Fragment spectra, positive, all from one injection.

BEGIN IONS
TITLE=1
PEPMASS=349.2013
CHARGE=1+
107.0855 379 C8H11+
109.1012 583 C8H13+
157.1011 423 C12H13+
159.1168 431 C12H15+
173.1321 366 C13H17+
197.1324 437 C15H17+
243.1380 444 C16H19O2+
261.1484 465 C16H21O3+ (C4H8O2 lost)
331.1903 563 C20H27O4+ (H2O lost)
349.1993 999 precursor
END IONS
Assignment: The ion is C20H29O5+. Estimated probability 0.99. It comes off at 7.5 min.

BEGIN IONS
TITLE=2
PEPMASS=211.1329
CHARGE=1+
95.0855 167 C7H11+
107.0855 283 C8H11+
121.0648 407 C8H9O+ (C4H10O2 lost)
121.1011 999
123.1167 335 C9H15+ (C3H4O3 lost)
133.1011 496 C10H13+ (C2H6O3 lost)
151.1117 642 C10H15O+ (C2H4O2 lost)
161.0960 240 C11H13O+ (CH6O2 lost)
179.1065 172 C11H15O2+ (CH4O lost)
193.1222 154 C12H17O2+ (H2O lost)
END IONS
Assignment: Likely formula C12H18O3 ([M+H]+, ion C12H19O3+). Estimated probability 0.86. It comes off at 7.5 min.

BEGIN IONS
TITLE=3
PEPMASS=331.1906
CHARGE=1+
95.0491 332 C6H7O+
107.0855 289 C8H11+
119.0856 222 C9H11+
123.0804 244 C8H11O+
125.0961 527 C8H13O+
151.0754 241 C9H11O2+
183.1014 295 C10H15O3+
313.1436 301
313.1801 386 C20H25O3+ (H2O lost)
331.1901 999 precursor
END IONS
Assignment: The ion is C20H27O4+. Estimated probability 1.00. It comes off at 7.5 min.

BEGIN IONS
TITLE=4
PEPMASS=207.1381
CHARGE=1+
95.0491 159 C6H7O+
109.0647 137 C7H9O+ (C6H10O lost)
119.0855 133 C9H11+ (C4H8O2 lost)
137.0597 181 C8H9O2+ (C5H10 lost)
147.1167 168 C11H15+ (C2H4O2 lost)
149.0960 164 C10H13O+ (C3H6O lost)
151.0753 490 C9H11O2+ (C4H8 lost)
165.1273 427 C11H17O+ (C2H2O lost)
189.1273 177 C13H17O+ (H2O lost)
207.1380 999 precursor
END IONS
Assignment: The ion is C13H19O2+. Estimated probability 1.00. It comes off at 7.5 min.

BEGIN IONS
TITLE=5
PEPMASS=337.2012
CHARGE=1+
97.0284 318 C5H5O2+
99.0441 231 C5H7O2+
123.1168 409 C9H15+
125.0960 171 C8H13O+
151.0754 378 C9H11O2+
189.1273 172 C13H17O+
207.1379 203 C13H19O2+
235.1329 999 C14H19O3+
319.2271 498
337.2002 973 precursor
END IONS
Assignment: The ion is C19H29O5+. Estimated probability 1.00. It comes off at 7.5 min.

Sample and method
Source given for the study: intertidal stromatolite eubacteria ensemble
Mass spectrometer: Q Exactive
Preparation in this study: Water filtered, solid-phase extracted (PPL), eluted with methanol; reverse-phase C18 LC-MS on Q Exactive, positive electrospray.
This injection: site: S10; material: pool water (dissolved organic matter); method: C18 reverse phase, positive ESI, Q Exactive; extract: methanol (100%); setting: stromatolite barrage pool
Data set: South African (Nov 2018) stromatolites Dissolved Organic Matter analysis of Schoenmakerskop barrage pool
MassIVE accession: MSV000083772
